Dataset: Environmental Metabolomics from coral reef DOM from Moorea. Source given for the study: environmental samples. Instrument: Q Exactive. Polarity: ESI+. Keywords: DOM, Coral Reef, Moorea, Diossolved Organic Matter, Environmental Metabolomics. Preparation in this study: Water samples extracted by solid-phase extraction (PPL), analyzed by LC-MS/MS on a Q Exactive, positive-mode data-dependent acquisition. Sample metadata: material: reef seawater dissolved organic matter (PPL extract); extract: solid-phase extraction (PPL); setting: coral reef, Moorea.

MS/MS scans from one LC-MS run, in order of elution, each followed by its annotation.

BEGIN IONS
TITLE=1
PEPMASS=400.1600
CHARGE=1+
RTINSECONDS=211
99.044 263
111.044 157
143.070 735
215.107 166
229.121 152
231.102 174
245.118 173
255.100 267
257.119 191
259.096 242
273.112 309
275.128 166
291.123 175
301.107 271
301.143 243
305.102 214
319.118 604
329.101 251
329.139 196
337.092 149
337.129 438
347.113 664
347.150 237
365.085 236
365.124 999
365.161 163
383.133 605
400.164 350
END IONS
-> C18H26NO9+; most likely C18H22O9 as [M+NH4]+. No structure assigned. (p = 0.93).
Peak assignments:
400.164: precursor
383.133: C18H23O9+ loss of NH3
365.124: C18H21O8+ loss of H2O + NH3
347.113: C18H19O7+ loss of 2 H2O + NH3
337.129: C17H21O7+ loss of CH5NO2
337.092: C16H17O8+ loss of C2H9NO
329.101: C18H17O6+ loss of H9NO3
319.118: C17H19O6+ loss of CH7NO3
305.102: C16H17O6+ loss of C2H9NO3
301.107: C17H17O5+ loss of CH9NO4
291.123: C16H19O5+
275.128: C16H19O4+
273.112: C16H17O4+
259.096: C15H15O4+
245.118: C15H17O3+
231.102: C14H15O3+
215.107: C14H15O2+
143.070: C7H11O3+
111.044: C6H7O2+
99.044: C5H7O2+

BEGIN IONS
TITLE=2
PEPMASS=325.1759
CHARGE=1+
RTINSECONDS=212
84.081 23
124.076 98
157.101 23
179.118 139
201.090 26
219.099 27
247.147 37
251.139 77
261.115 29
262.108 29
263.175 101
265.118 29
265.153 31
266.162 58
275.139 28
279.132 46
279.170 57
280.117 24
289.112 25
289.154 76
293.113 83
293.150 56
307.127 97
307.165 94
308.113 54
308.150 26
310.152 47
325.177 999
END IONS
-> Ion formula C16H25N2O5+; adduct and structure open. (p = 0.91).
Peak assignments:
325.177: precursor
310.152: C15H22N2O5+•
308.150: C16H22NO5+ loss of NH3
307.165: C16H23N2O4+ loss of H2O
293.150: C15H21N2O4+ loss of CH4O
289.154: C16H21N2O3+ loss of 2 H2O
280.117: C14H18NO5+ loss of C2H7N
279.170: C15H23N2O3+ loss of CH2O2
275.139: C15H19N2O3+ loss of CH6O2
266.162: C14H22N2O3+•
265.118: C13H17N2O4+ loss of C3H8O
263.175: C15H23N2O2+ loss of CH2O3
262.108: C14H16NO4+ loss of C2H9NO
251.139: C13H19N2O3+ loss of C3H6O2
179.118: C10H15N2O+
157.101: C12H13+
124.076: C7H10NO+
84.081: C5H10N+

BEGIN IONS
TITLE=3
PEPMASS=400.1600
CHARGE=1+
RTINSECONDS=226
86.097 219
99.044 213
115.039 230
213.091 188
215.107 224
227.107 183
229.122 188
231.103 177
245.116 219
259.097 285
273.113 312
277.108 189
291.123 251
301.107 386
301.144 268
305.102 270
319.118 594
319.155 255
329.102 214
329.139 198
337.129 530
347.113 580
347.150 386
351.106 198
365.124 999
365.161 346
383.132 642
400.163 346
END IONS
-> Ion formula C18H26NO9+; adduct and structure open. (p = 1.00).
Peak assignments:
400.163: precursor
365.124: C18H21O8+ loss of H2O + NH3
347.113: C18H19O7+ loss of 2 H2O + NH3
337.129: C17H21O7+ loss of CH5NO2
329.102: C18H17O6+ loss of H9NO3
319.118: C17H19O6+ loss of CH7NO3
305.102: C16H17O6+ loss of C2H9NO3
301.107: C17H17O5+ loss of CH9NO4
291.123: C16H19O5+
277.108: C15H17O5+
273.113: C16H17O4+
259.097: C15H15O4+
229.122: C15H17O2+
227.107: C15H15O2+
215.107: C14H15O2+
213.091: C14H13O2+
115.039: C5H7O3+
99.044: C5H7O2+

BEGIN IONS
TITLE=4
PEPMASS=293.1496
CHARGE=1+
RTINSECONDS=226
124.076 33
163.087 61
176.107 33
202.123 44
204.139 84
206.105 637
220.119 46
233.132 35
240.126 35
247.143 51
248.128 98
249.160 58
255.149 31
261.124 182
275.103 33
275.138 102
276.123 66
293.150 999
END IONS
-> Ion formula C15H21N2O4+; adduct and structure open. (p = 0.99).
Peak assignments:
293.150: precursor
276.123: C15H18NO4+ loss of NH3
275.138: C15H19N2O3+ loss of H2O
261.124: C14H17N2O3+ loss of CH4O
249.160: C14H21N2O2+ loss of CO2
248.128: C14H18NO3+ loss of CH3NO
206.105: C11H14N2O2+•
204.139: C13H18NO+ loss of C2H3NO3
202.123: C13H16NO+ loss of C2H5NO3
176.107: C11H14NO+
163.087: C9H11N2O+
124.076: C7H10NO+

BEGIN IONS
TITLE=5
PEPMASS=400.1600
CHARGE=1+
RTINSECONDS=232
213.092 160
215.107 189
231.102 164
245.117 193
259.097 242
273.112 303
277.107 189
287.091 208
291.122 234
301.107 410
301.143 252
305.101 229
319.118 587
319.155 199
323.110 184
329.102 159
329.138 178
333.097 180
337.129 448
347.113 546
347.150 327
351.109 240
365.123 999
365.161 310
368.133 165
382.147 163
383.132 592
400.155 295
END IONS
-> C18H26NO9+; most likely C18H22O9 as [M+NH4]+. No structure assigned. (p = 0.96).
Peak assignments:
368.133: C17H22NO8+ loss of CH4O
365.123: C18H21O8+ loss of H2O + NH3
351.109: C17H19O8+ loss of CH7NO
347.113: C18H19O7+ loss of 2 H2O + NH3
337.129: C17H21O7+ loss of CH5NO2
333.097: C17H17O7+ loss of CH9NO2
329.102: C18H17O6+ loss of H9NO3
319.118: C17H19O6+ loss of CH7NO3
305.101: C16H17O6+ loss of C2H9NO3
301.107: C17H17O5+ loss of CH9NO4
291.122: C16H19O5+
287.091: C16H15O5+
277.107: C15H17O5+
273.112: C16H17O4+
259.097: C15H15O4+
245.117: C15H17O3+
231.102: C14H15O3+
215.107: C14H15O2+
213.092: C14H13O2+

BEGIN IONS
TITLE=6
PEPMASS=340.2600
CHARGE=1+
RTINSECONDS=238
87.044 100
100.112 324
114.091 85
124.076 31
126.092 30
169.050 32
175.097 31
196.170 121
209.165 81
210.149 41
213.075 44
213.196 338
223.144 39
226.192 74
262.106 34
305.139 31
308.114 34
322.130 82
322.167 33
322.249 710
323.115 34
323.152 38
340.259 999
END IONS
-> C18H34N3O3+; most likely C18H33N3O3 as [M+H]+. No structure assigned. (p = 0.90).
Chance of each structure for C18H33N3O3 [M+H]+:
O=C1CCCCCNC(=O)CCCCC(=O)NCCCCCCN1 (in silico) 0.17
O=C1CCCCCNC(=O)CCCCCNC(=O)CCCCCN1 0.12
something else 0.71
Peak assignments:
340.259: precursor
322.249: C18H32N3O2+ loss of H2O
226.192: C12H24N3O+
223.144: C12H19N2O2+
213.196: C12H25N2O+
210.149: C12H20NO2+
209.165: C12H21N2O+
196.170: C12H22NO+
126.092: C7H12NO+
124.076: C7H10NO+
114.091: C6H12NO+
100.112: C6H14N+
87.044: C4H7O2+

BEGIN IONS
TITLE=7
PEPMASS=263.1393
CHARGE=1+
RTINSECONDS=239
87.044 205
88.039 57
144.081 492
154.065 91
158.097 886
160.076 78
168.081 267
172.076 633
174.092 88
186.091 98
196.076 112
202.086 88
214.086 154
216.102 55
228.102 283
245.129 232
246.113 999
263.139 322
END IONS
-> Ion formula C14H19N2O3+; adduct and structure open. (p = 1.00).
Peak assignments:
263.139: precursor
246.113: C14H16NO3+ loss of NH3
245.129: C14H17N2O2+ loss of H2O
228.102: C14H14NO2+ loss of H2O + NH3
216.102: C13H14NO2+ loss of CH5NO
214.086: C13H12NO2+ loss of CH7NO
202.086: C12H12NO2+ loss of C2H7NO
196.076: C13H10NO+ loss of CH9NO2
186.091: C12H12NO+ loss of C2H7NO2
174.092: C11H12NO+ loss of C3H7NO2
172.076: C11H10NO+ loss of C3H9NO2
168.081: C12H10N+ loss of C2H9NO3
160.076: C10H10NO+
158.097: C11H12N+
154.065: C11H8N+
144.081: C10H10N+
88.039: C3H6NO2+
87.044: C4H7O2+

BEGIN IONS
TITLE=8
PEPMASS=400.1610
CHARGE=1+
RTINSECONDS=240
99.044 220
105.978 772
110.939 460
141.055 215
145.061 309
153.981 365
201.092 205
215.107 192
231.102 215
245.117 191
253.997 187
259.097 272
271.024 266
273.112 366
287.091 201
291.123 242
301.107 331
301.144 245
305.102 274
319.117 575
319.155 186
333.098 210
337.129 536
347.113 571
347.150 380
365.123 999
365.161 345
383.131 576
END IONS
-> Ion formula C18H26NO9+; adduct and structure open. (p = 1.00).
Peak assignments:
365.123: C18H21O8+ loss of H2O + NH3
347.113: C18H19O7+ loss of 2 H2O + NH3
337.129: C17H21O7+ loss of CH5NO2
333.098: C17H17O7+ loss of CH9NO2
319.117: C17H19O6+ loss of CH7NO3
305.102: C16H17O6+ loss of C2H9NO3
301.107: C17H17O5+ loss of CH9NO4
291.123: C16H19O5+
287.091: C16H15O5+
273.112: C16H17O4+
259.097: C15H15O4+
245.117: C15H17O3+
231.102: C14H15O3+
215.107: C14H15O2+
201.092: C13H13O2+
141.055: C7H9O3+
99.044: C5H7O2+

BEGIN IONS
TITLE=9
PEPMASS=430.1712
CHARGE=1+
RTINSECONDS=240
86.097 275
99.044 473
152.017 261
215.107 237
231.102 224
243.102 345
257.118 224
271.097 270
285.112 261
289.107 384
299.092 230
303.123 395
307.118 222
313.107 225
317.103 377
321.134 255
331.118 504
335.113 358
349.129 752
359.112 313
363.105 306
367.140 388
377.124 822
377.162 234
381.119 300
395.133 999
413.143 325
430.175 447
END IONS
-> Ion formula C19H28NO10+; adduct and structure open. (p = 1.00).
Peak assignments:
430.175: precursor
413.143: C19H25O10+ loss of NH3
395.133: C19H23O9+ loss of H2O + NH3
381.119: C18H21O9+ loss of CH7NO
377.124: C19H21O8+ loss of 2 H2O + NH3
367.140: C18H23O8+ loss of CH5NO2
359.112: C19H19O7+ loss of H9NO3
349.129: C18H21O7+ loss of CH7NO3
335.113: C17H19O7+ loss of C2H9NO3
331.118: C18H19O6+ loss of CH9NO4
321.134: C17H21O6+
317.103: C17H17O6+
313.107: C18H17O5+
307.118: C16H19O6+
303.123: C17H19O5+
299.092: C17H15O5+
289.107: C16H17O5+
285.112: C17H17O4+
271.097: C16H15O4+
257.118: C16H17O3+
231.102: C14H15O3+
215.107: C14H15O2+
99.044: C5H7O2+

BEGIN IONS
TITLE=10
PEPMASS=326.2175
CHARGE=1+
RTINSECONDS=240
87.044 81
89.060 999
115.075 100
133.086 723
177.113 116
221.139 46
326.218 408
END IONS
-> C14H32NO7+; most likely C14H28O7 as [M+NH4]+. No structure assigned. (p = 0.96).
Chance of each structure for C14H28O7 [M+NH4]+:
C=COCCOCCOCCOCCOCCOCCO 0.13
21-Crown-7, C1COCCOCCOCCOCCOCCOCCO1 0.03
something else 0.84
Peak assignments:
326.218: precursor
221.139: C10H21O5+
177.113: C8H17O4+
133.086: C6H13O3+
115.075: C6H11O2+
89.060: C4H9O2+
87.044: C4H7O2+

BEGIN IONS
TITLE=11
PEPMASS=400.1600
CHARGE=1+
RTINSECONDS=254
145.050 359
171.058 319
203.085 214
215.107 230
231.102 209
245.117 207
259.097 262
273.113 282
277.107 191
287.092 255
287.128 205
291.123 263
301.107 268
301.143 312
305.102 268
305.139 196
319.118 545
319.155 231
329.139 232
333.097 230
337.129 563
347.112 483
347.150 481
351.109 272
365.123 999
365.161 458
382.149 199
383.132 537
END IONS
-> C18H26NO9+; most likely C18H22O9 as [M+NH4]+. No structure assigned. (p = 0.96).
Peak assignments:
382.149: C18H24NO8+ loss of H2O
365.123: C18H21O8+ loss of H2O + NH3
351.109: C17H19O8+ loss of CH7NO
347.112: C18H19O7+ loss of 2 H2O + NH3
337.129: C17H21O7+ loss of CH5NO2
333.097: C17H17O7+ loss of CH9NO2
319.118: C17H19O6+ loss of CH7NO3
305.139: C17H21O5+ loss of CH5NO4
305.102: C16H17O6+ loss of C2H9NO3
301.107: C17H17O5+ loss of CH9NO4
291.123: C16H19O5+
287.128: C17H19O4+
287.092: C16H15O5+
277.107: C15H17O5+
273.113: C16H17O4+
259.097: C15H15O4+
245.117: C15H17O3+
231.102: C14H15O3+
215.107: C14H15O2+
203.085: C16H11+
145.050: C6H9O4+

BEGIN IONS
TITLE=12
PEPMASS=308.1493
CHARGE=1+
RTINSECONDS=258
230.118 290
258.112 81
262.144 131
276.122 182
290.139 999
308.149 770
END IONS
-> C16H22NO5+; most likely C16H21NO5 as [M+H]+. No structure assigned. (p = 0.98).
Peak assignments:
308.149: precursor
290.139: C16H20NO4+ loss of H2O
276.122: C15H18NO4+ loss of CH4O
262.144: C15H20NO3+ loss of CH2O2
258.112: C15H16NO3+ loss of CH6O2
230.118: C14H16NO2+ loss of C2H6O3
